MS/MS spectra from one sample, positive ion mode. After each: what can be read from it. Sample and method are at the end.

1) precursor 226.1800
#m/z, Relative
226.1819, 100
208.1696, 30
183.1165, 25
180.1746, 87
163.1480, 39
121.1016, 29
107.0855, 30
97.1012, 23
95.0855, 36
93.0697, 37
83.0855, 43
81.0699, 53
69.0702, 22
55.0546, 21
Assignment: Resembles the [M+H-H2O]+ spectrum of FA 13:1;O2 (m/z 227.1642); the precursor differs by +HN -O. Ion formula C13H24NO2+. Treat the relationship as a lead only. Retention time: 261 s.
Peaks:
- 226.1819 C13H24NO2+ (precursor)
- 180.1746 C12H22N+ loss of CH2O2
- 163.1480 C12H19+ loss of CH5NO2
- 121.1016 C9H13+
- 107.0855 C8H11+
- 97.1012 C7H13+
- 95.0855 C7H11+
- 93.0697 C7H9+
- 83.0855 C6H11+
- 81.0699 C6H9+
- 69.0702 C5H9+
- 55.0546 C4H7+

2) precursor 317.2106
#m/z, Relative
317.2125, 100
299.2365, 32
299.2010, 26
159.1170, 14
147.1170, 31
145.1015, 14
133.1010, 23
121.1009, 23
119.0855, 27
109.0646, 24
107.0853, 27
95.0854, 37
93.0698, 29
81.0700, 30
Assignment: Ion formula C20H29O3+; adduct and structure open. Estimated probability 1.00. Retention time: 261 s.
Peaks:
- 317.2125 C20H29O3+ (precursor)
- 299.2010 C20H27O2+ loss of H2O
- 159.1170 C12H15+
- 147.1170 C11H15+
- 145.1015 C11H13+
- 133.1010 C10H13+
- 121.1009 C9H13+
- 119.0855 C9H11+
- 109.0646 C7H9O+
- 107.0853 C8H11+
- 95.0854 C7H11+
- 93.0698 C7H9+
- 81.0700 C6H9+
Candidates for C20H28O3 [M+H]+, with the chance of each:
- hydroxyretinoate, CC(C=CC1=C(C)C(O)CCC1(C)C)=CC=CC(C)=CC(=O)O (0.41)
- other (0.59)

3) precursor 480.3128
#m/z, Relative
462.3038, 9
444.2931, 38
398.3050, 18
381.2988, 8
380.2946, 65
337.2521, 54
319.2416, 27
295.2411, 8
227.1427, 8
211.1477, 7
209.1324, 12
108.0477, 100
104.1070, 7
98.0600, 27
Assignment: Tentative composition C27H46NO4S+. Likely class: Steroids and steroid derivatives. Estimated probability 0.69. Retention time: 261 s.
Peaks:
- 462.3038 C27H44NO3S+ loss of H2O
- 444.2931 C27H42NO2S+ loss of 2 H2O
- 398.3050 C26H40NO2+ loss of CH6O2S
- 380.2946 C26H38NO+
- 337.2521 C24H33O+
- 319.2416 C24H31+
- 295.2411 C22H31+
- 227.1427 C16H19O+
- 211.1477 C16H19+
- 209.1324 C16H17+
- 108.0477 C3H10NOS+
- 104.1070 C5H14NO+
- 98.0600 C5H8NO+
Candidates, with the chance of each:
- CC(CCC(=O)NCCS(C)=O)C1CCC2C3C=CC4CC(O)CCC4(C)C3CC(O)C12C as [M+H]+ (in silico) (0.11)
- CC(CCC(=O)NCCS(C)=O)C1CCC2C3C(O)CC4CC(O)CCC4(C)C3CC(O)C12C as [M+H-H2O]+ (0.05)
- CC(CCC(=O)NCCS(C)=O)C1CCC2C3C(O)CC4CC(=O)CCC4(C)C3CCC12C as [M+H]+ (in silico) (0.04)
- other (0.80)

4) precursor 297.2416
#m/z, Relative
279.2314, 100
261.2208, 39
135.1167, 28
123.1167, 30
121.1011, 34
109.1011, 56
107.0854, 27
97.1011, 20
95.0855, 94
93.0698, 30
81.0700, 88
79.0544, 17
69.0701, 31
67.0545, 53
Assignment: Ion formula C18H33O3+; adduct and structure open. Estimated probability 1.00. Retention time: 262 s.
Peaks:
- 279.2314 C18H31O2+ loss of H2O
- 261.2208 C18H29O+ loss of 2 H2O
- 135.1167 C10H15+
- 123.1167 C9H15+
- 121.1011 C9H13+
- 109.1011 C8H13+
- 107.0854 C8H11+
- 97.1011 C7H13+
- 95.0855 C7H11+
- 93.0698 C7H9+
- 81.0700 C6H9+
- 79.0544 C6H7+
- 69.0701 C5H9+
- 67.0545 C5H7+

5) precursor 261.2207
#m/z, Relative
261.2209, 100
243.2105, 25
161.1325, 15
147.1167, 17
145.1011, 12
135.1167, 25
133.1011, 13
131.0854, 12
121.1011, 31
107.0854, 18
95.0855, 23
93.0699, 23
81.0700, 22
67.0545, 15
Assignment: Ion formula C18H29O+; adduct and structure open. Estimated probability 1.00. Retention time: 262 s.
Peaks:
- 261.2209 C18H29O+ (precursor)
- 243.2105 C18H27+ loss of H2O
- 161.1325 C12H17+
- 147.1167 C11H15+
- 145.1011 C11H13+
- 135.1167 C10H15+
- 133.1011 C10H13+
- 131.0854 C10H11+
- 121.1011 C9H13+
- 107.0854 C8H11+
- 95.0855 C7H11+
- 93.0699 C7H9+
- 81.0700 C6H9+
- 67.0545 C5H7+

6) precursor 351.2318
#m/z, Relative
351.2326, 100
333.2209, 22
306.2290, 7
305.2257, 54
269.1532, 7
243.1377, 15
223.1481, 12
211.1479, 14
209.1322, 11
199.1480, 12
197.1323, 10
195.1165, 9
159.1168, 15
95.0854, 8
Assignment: Ion formula C24H31O2+; adduct and structure open. Likely class: Steroids and steroid derivatives. Possibly formed in the source. Estimated probability 1.00. Retention time: 262 s.
Peaks:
- 351.2326 C24H31O2+ (precursor)
- 333.2209 C24H29O+ loss of H2O
- 305.2257 C23H29+ loss of CH2O2
- 269.1532 C18H21O2+ loss of C6H10
- 243.1377 C16H19O2+
- 223.1481 C17H19+
- 211.1479 C16H19+
- 209.1322 C16H17+
- 199.1480 C15H19+
- 197.1323 C15H17+
- 195.1165 C15H15+
- 159.1168 C12H15+
- 95.0854 C7H11+

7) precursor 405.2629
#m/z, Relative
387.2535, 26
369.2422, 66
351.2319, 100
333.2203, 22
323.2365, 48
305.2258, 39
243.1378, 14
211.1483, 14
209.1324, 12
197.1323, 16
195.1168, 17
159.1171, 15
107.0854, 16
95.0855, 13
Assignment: Level 2: 3a-7,12-diketo-cholanic-acid | C24H36O5 | [M+H]+ | CC(CCC(=O)O)C1CCC2C3C(=O)CC4CC(O)CCC4(C)C3CC(=O)C12C. Retention time: 263 s.
Peaks:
- 387.2535 C24H35O4+ loss of H2O
- 369.2422 C24H33O3+ loss of 2 H2O
- 351.2319 C24H31O2+ loss of 3 H2O
- 323.2365 C23H31O+ loss of CH6O4
- 305.2258 C23H29+
- 243.1378 C16H19O2+
- 211.1483 C16H19+
- 209.1324 C16H17+
- 197.1323 C15H17+
- 195.1168 C15H15+
- 159.1171 C12H15+
- 107.0854 C8H11+
- 95.0855 C7H11+

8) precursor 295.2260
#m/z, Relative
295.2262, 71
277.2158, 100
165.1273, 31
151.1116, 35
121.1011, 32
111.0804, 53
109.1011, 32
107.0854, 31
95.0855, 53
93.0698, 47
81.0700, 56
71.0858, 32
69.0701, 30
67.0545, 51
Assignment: Ion formula C18H31O3+; adduct and structure open. Estimated probability 1.00. Retention time: 263 s.
Peaks:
- 295.2262 C18H31O3+ (precursor)
- 277.2158 C18H29O2+ loss of H2O
- 165.1273 C11H17O+
- 151.1116 C10H15O+
- 121.1011 C9H13+
- 111.0804 C7H11O+
- 109.1011 C8H13+
- 107.0854 C8H11+
- 95.0855 C7H11+
- 93.0698 C7H9+
- 81.0700 C6H9+
- 71.0858 C5H11+
- 69.0701 C5H9+
- 67.0545 C5H7+

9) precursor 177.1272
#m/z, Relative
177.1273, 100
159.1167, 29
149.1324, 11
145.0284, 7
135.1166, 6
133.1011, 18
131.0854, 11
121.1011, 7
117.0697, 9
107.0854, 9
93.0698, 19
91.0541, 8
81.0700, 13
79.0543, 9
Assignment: Ion formula C12H17O+; adduct and structure open. Estimated probability 1.00. Retention time: 264 s.
Peaks:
- 177.1273 C12H17O+ (precursor)
- 159.1167 C12H15+ loss of H2O
- 149.1324 C11H17+ loss of CO
- 135.1166 C10H15+ loss of C2H2O
- 133.1011 C10H13+ loss of C2H4O
- 131.0854 C10H11+ loss of C2H6O
- 121.1011 C9H13+ loss of C3H4O
- 117.0697 C9H9+ loss of C3H8O
- 107.0854 C8H11+ loss of C4H6O
- 93.0698 C7H9+ loss of C5H8O
- 91.0541 C7H7+ loss of C5H10O
- 81.0700 C6H9+ loss of C6H8O
- 79.0543 C6H7+ loss of C6H10O

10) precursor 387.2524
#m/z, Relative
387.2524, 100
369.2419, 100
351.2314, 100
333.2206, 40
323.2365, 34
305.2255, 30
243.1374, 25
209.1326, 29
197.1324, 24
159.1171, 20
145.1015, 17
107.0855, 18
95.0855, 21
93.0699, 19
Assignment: Ion formula C24H35O4+; adduct and structure open. Estimated probability 1.00. Retention time: 265 s.
Peaks:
- 387.2524 C24H35O4+ (precursor)
- 369.2419 C24H33O3+ loss of H2O
- 351.2314 C24H31O2+ loss of 2 H2O
- 333.2206 C24H29O+ loss of 3 H2O
- 323.2365 C23H31O+ loss of CH2O2 + H2O
- 305.2255 C23H29+ loss of CH6O4
- 243.1374 C16H19O2+
- 209.1326 C16H17+
- 197.1324 C15H17+
- 159.1171 C12H15+
- 145.1015 C11H13+
- 107.0855 C8H11+
- 95.0855 C7H11+
- 93.0699 C7H9+

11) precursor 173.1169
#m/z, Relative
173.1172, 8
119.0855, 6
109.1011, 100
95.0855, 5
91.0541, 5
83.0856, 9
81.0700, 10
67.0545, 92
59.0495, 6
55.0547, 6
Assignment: Ion formula C9H17O3+; adduct and structure open. Estimated probability 1.00. Retention time: 265 s.
Peaks:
- 173.1172 C9H17O3+ (precursor)
- 119.0855 C9H11+ loss of 3 H2O
- 109.1011 C8H13+ loss of CH2O2 + H2O
- 95.0855 C7H11+ loss of C2H6O3
- 91.0541 C7H7+ loss of C2H10O3
- 83.0856 C6H11+ loss of C3H6O3
- 81.0700 C6H9+ loss of C3H8O3
- 67.0545 C5H7+
- 59.0495 C3H7O+
- 55.0547 C4H7+

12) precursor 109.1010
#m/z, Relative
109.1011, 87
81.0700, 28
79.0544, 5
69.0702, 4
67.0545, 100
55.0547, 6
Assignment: Ion formula C8H13+; adduct and structure open. Estimated probability 1.00. Retention time: 265 s.
Peaks:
- 109.1011 C8H13+ (precursor)
- 81.0700 C6H9+ loss of C2H4
- 79.0544 C6H7+ loss of C2H6
- 69.0702 C5H9+ loss of C3H4
- 67.0545 C5H7+ loss of C3H6
- 55.0547 C4H7+ loss of C4H6

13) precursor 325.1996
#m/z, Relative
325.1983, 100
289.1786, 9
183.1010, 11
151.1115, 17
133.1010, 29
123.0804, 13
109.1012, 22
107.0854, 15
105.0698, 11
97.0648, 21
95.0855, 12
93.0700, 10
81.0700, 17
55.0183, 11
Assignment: No annotation. Retention time: 266 s.

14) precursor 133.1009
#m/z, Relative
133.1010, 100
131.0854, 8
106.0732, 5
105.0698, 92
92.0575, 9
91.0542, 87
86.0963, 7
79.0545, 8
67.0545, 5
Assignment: Ion formula C10H13+; adduct and structure open. Estimated probability 1.00. Retention time: 267 s.
Peaks:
- 133.1010 C10H13+ (precursor)
- 105.0698 C8H9+ loss of C2H4
- 91.0542 C7H7+ loss of C3H6
- 79.0545 C6H7+ loss of C4H6
- 67.0545 C5H7+ loss of C5H6

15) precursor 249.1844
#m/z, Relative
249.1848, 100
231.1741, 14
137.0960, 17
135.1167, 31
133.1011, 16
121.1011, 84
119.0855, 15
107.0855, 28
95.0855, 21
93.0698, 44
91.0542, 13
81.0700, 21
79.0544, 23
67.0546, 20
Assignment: Ion formula C16H25O2+; adduct and structure open. Estimated probability 1.00. Retention time: 267 s.
Peaks:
- 249.1848 C16H25O2+ (precursor)
- 231.1741 C16H23O+ loss of H2O
- 137.0960 C9H13O+
- 135.1167 C10H15+
- 133.1011 C10H13+
- 121.1011 C9H13+
- 119.0855 C9H11+
- 107.0855 C8H11+
- 95.0855 C7H11+
- 93.0698 C7H9+
- 91.0542 C7H7+
- 81.0700 C6H9+
- 79.0544 C6H7+
- 67.0546 C5H7+

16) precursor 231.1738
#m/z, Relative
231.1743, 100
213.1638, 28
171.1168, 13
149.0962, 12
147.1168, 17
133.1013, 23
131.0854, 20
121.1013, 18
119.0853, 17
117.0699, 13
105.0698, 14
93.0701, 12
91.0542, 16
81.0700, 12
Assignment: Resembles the [M+H-H2O]+ spectrum of FA 18:3 (m/z 261.2213); the precursor differs by -C2H6. That gives C16H23O+. The link is tentative. Retention time: 267 s.
Peaks:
- 231.1743 C16H23O+ (precursor)
- 213.1638 C16H21+ loss of H2O
- 171.1168 C13H15+ loss of C3H8O
- 149.0962 C10H13O+ loss of C6H10
- 147.1168 C11H15+ loss of C5H8O
- 133.1013 C10H13+ loss of C6H10O
- 131.0854 C10H11+
- 121.1013 C9H13+
- 119.0853 C9H11+
- 117.0699 C9H9+
- 105.0698 C8H9+
- 93.0701 C7H9+
- 91.0542 C7H7+
- 81.0700 C6H9+

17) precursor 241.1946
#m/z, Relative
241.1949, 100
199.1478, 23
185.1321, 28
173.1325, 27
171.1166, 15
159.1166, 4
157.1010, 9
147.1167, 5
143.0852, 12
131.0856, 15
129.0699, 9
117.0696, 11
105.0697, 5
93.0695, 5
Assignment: Ion formula C18H25+; adduct and structure open. Estimated probability 0.99. Retention time: 267 s.
Peaks:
- 241.1949 C18H25+ (precursor)
- 199.1478 C15H19+ loss of C3H6
- 185.1321 C14H17+ loss of C4H8
- 173.1325 C13H17+ loss of C5H8
- 171.1166 C13H15+ loss of C5H10
- 159.1166 C12H15+ loss of C6H10
- 157.1010 C12H13+ loss of C6H12
- 147.1167 C11H15+ loss of C7H10
- 143.0852 C11H11+ loss of C7H14
- 131.0856 C10H11+
- 129.0699 C10H9+
- 117.0696 C9H9+
- 105.0697 C8H9+
- 93.0695 C7H9+

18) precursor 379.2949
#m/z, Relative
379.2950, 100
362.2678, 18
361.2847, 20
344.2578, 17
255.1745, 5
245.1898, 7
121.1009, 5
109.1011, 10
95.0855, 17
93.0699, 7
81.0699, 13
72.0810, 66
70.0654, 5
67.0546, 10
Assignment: Likely formula C22H38N2O3 ([M+H]+, ion C22H39N2O3+). Estimated probability 0.84. Retention time: 268 s.
Peaks:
- 379.2950 C22H39N2O3+ (precursor)
- 362.2678 C22H36NO3+ loss of NH3
- 361.2847 C22H37N2O2+ loss of H2O
- 344.2578 C22H34NO2+ loss of H2O + NH3
- 245.1898 C17H25O+
- 121.1009 C9H13+
- 109.1011 C8H13+
- 95.0855 C7H11+
- 93.0699 C7H9+
- 81.0699 C6H9+
- 72.0810 C4H10N+
- 70.0654 C4H8N+
- 67.0546 C5H7+

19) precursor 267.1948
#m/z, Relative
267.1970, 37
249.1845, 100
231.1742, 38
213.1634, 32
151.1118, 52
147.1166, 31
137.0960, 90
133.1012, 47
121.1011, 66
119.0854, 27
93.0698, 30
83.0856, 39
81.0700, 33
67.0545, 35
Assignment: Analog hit: FA 18:2;O3 | [M+H-2H2O]+ | delta -26.0157 | -C2H2. Ion formula C16H27O3+. The formula is firmer than the structure. Retention time: 268 s.
Peaks:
- 267.1970 C16H27O3+ (precursor)
- 249.1845 C16H25O2+ loss of H2O
- 231.1742 C16H23O+ loss of 2 H2O
- 213.1634 C16H21+ loss of 3 H2O
- 151.1118 C10H15O+
- 147.1166 C11H15+
- 137.0960 C9H13O+
- 133.1012 C10H13+
- 121.1011 C9H13+
- 119.0854 C9H11+
- 93.0698 C7H9+
- 83.0856 C6H11+
- 81.0700 C6H9+
- 67.0545 C5H7+

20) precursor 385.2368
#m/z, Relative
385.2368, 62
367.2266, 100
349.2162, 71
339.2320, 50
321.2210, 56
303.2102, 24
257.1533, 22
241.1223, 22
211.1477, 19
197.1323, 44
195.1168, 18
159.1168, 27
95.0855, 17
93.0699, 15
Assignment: Ion formula C24H33O4+; adduct and structure open. Likely class: Steroids and steroid derivatives. Estimated probability 1.00. Retention time: 270 s.
Peaks:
- 385.2368 C24H33O4+ (precursor)
- 367.2266 C24H31O3+ loss of H2O
- 349.2162 C24H29O2+ loss of 2 H2O
- 339.2320 C23H31O2+ loss of CH2O2
- 321.2210 C23H29O+ loss of CH2O2 + H2O
- 303.2102 C23H27+ loss of CH6O4
- 257.1533 C17H21O2+
- 241.1223 C16H17O2+
- 211.1477 C16H19+
- 197.1323 C15H17+
- 195.1168 C15H15+
- 159.1168 C12H15+
- 95.0855 C7H11+
- 93.0699 C7H9+

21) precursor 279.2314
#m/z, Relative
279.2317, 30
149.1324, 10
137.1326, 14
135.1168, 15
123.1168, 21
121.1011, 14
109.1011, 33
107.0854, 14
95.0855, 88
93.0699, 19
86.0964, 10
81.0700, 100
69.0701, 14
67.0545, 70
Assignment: Lipid FA 18:3 (C18H30O2, [M+H]+), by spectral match. The chain is known only by its carbons and double bonds. Retention time: 270 s.
Peaks:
- 279.2317 C18H31O2+ (precursor)
- 149.1324 C11H17+
- 137.1326 C10H17+
- 135.1168 C10H15+
- 123.1168 C9H15+
- 121.1011 C9H13+
- 109.1011 C8H13+
- 107.0854 C8H11+
- 95.0855 C7H11+
- 93.0699 C7H9+
- 81.0700 C6H9+
- 69.0701 C5H9+
- 67.0545 C5H7+

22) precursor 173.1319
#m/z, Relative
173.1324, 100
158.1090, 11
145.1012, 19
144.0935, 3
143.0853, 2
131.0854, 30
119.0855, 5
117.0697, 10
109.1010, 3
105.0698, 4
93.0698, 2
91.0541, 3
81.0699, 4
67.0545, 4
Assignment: Ion formula C13H17+; adduct and structure open. Estimated probability 1.00. Retention time: 271 s.
Peaks:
- 173.1324 C13H17+ (precursor)
- 158.1090 C12H14+•
- 145.1012 C11H13+ loss of C2H4
- 143.0853 C11H11+ loss of C2H6
- 131.0854 C10H11+ loss of C3H6
- 119.0855 C9H11+ loss of C4H6
- 117.0697 C9H9+ loss of C4H8
- 109.1010 C8H13+ loss of C5H4
- 105.0698 C8H9+ loss of C5H8
- 93.0698 C7H9+ loss of C6H8
- 91.0541 C7H7+ loss of C6H10
- 81.0699 C6H9+ loss of C7H8
- 67.0545 C5H7+

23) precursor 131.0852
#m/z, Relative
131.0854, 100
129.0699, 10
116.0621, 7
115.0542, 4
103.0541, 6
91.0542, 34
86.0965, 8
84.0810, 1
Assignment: Level 4: C10H11+. Retention time: 271 s.
Peaks:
- 131.0854 C10H11+ (precursor)
- 116.0621 C9H8+•
- 115.0542 C9H7+ loss of CH4
- 103.0541 C8H7+ loss of C2H4
- 91.0542 C7H7+ loss of C3H4

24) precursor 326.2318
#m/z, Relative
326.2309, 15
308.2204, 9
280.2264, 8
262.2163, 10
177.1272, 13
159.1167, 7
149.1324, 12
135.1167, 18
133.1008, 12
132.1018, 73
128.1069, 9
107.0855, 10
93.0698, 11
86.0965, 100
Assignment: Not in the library, but it fragments like JA-L-Ile (CCC=CCC1C(=O)CCC1CC(=O)NC(C(=O)O)C(C)CC) offset by +2.0157 = +H2. Formula C18H31NO4, [M+H]+. Treat the relationship as a lead only. Retention time: 272 s.
Peaks:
- 326.2309 C18H32NO4+ (precursor)
- 280.2264 C17H30NO2+ loss of CH2O2
- 262.2163 C17H28NO+ loss of CH2O2 + H2O
- 177.1272 C12H17O+
- 149.1324 C11H17+
- 135.1167 C10H15+
- 133.1008 C10H13+
- 132.1018 C6H14NO2+
- 128.1069 C7H14NO+
- 107.0855 C8H11+
- 93.0698 C7H9+
- 86.0965 C5H12N+

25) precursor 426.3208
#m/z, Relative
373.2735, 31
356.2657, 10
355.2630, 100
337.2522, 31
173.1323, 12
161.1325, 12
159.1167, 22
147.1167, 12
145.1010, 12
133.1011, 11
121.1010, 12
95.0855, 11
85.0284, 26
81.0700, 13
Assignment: Ion formula C24H44NO5+; adduct and structure open. Estimated probability 1.00. Retention time: 272 s.
Peaks:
- 373.2735 C24H37O3+ loss of 2 H2O + NH3
- 355.2630 C24H35O2+ loss of H9NO3
- 337.2522 C24H33O+ loss of H11NO4
- 173.1323 C13H17+
- 161.1325 C12H17+
- 159.1167 C12H15+
- 147.1167 C11H15+
- 145.1010 C11H13+
- 133.1011 C10H13+
- 121.1010 C9H13+
- 95.0855 C7H11+
- 85.0284 C4H5O2+
- 81.0700 C6H9+

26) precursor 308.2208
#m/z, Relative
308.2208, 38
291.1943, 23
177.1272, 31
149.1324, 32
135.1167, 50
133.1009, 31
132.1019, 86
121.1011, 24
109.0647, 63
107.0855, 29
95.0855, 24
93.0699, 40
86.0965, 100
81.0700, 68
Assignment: Ion formula C18H30NO3+; adduct and structure open. Estimated probability 1.00. Retention time: 272 s.
Peaks:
- 308.2208 C18H30NO3+ (precursor)
- 291.1943 C18H27O3+ loss of NH3
- 177.1272 C12H17O+
- 149.1324 C11H17+
- 135.1167 C10H15+
- 133.1009 C10H13+
- 132.1019 C6H14NO2+
- 121.1011 C9H13+
- 109.0647 C7H9O+
- 107.0855 C8H11+
- 95.0855 C7H11+
- 93.0699 C7H9+
- 86.0965 C5H12N+
- 81.0700 C6H9+

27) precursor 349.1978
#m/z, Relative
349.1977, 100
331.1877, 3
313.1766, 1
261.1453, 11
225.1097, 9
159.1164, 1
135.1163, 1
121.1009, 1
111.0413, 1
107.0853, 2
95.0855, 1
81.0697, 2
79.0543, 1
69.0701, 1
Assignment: Likely formula C18H30O5 ([M+Na]+, ion C18H30NaO5+). Estimated probability 0.94. Retention time: 272 s.
Peaks:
- 349.1977 C18H30NaO5+ (precursor)
- 331.1877 C18H28NaO4+ loss of H2O
- 261.1453 C14H22NaO3+ loss of C4H8O2
- 225.1097 C10H18NaO4+
- 159.1164 C12H15+
- 135.1163 C10H15+
- 121.1009 C9H13+
- 111.0413 C4H8NaO2+
- 107.0853 C8H11+
- 95.0855 C7H11+
- 81.0697 C6H9+
- 79.0543 C6H7+
- 69.0701 C5H9+
Candidates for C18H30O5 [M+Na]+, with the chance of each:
- CCC(O)C1CC(C=CC=CCCCCCCCC(=O)O)OO1 (0.09)
- other (0.91)

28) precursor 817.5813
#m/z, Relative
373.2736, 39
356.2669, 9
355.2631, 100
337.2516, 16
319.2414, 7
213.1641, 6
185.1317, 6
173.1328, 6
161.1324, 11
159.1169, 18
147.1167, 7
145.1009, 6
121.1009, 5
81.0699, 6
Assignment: Ion formula C48H81O10+; adduct and structure open. Estimated probability 1.00. Retention time: 272 s.
Peaks:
- 373.2736 C24H37O3+
- 355.2631 C24H35O2+
- 337.2516 C24H33O+
- 319.2414 C24H31+
- 213.1641 C16H21+
- 185.1317 C14H17+
- 173.1328 C13H17+
- 161.1324 C12H17+
- 159.1169 C12H15+
- 147.1167 C11H15+
- 145.1009 C11H13+
- 121.1009 C9H13+
- 81.0699 C6H9+
Candidates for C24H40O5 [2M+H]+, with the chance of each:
- Muricholic acid, CC(CCC(=O)O)C1CCC2C3C(O)C(O)C4CC(O)CCC4(C)C3CCC12C (0.30)
- other (0.70)

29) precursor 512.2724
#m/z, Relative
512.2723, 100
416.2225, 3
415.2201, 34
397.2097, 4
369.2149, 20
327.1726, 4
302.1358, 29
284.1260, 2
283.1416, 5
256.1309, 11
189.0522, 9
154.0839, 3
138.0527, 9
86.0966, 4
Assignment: Likely formula C26H39N3O6 ([M+Na]+, ion C26H39N3NaO6+). Estimated probability 0.97. Retention time: 273 s.
Peaks:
- 512.2723 C26H39N3NaO6+ (precursor)
- 415.2201 C21H32N2NaO5+ loss of C5H7NO
- 397.2097 C21H30N2NaO4+
- 369.2149 C20H30N2NaO3+
- 302.1358 C15H21NNaO4+
- 284.1260 C15H19NNaO3+
- 283.1416 C15H20N2NaO2+
- 256.1309 C14H19NNaO2+
- 189.0522 C9H10NaO3+
- 154.0839 C6H13NNaO2+
- 138.0527 C5H9NNaO2+
- 86.0966 C5H12N+

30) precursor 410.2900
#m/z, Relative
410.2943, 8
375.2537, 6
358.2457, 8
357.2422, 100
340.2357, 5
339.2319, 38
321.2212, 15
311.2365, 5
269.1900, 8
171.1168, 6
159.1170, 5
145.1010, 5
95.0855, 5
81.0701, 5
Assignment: Ion formula C23H40NO5+; adduct and structure open. Estimated probability 0.96. Retention time: 273 s.
Peaks:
- 410.2943 C23H40NO5+ (precursor)
- 375.2537 C23H35O4+ loss of H2O + NH3
- 357.2422 C23H33O3+ loss of 2 H2O + NH3
- 339.2319 C23H31O2+ loss of H9NO3
- 321.2212 C23H29O+ loss of H11NO4
- 311.2365 C22H31O+ loss of CH9NO4
- 171.1168 C13H15+
- 159.1170 C12H15+
- 145.1010 C11H13+
- 95.0855 C7H11+
- 81.0701 C6H9+

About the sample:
Organism: Homo sapiens
MS platform: Q Exactive
Preparation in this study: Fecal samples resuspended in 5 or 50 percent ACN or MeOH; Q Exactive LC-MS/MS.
This injection: material: feces; extract: 5% methanol
Project: Fecal characterization test dataset
Repository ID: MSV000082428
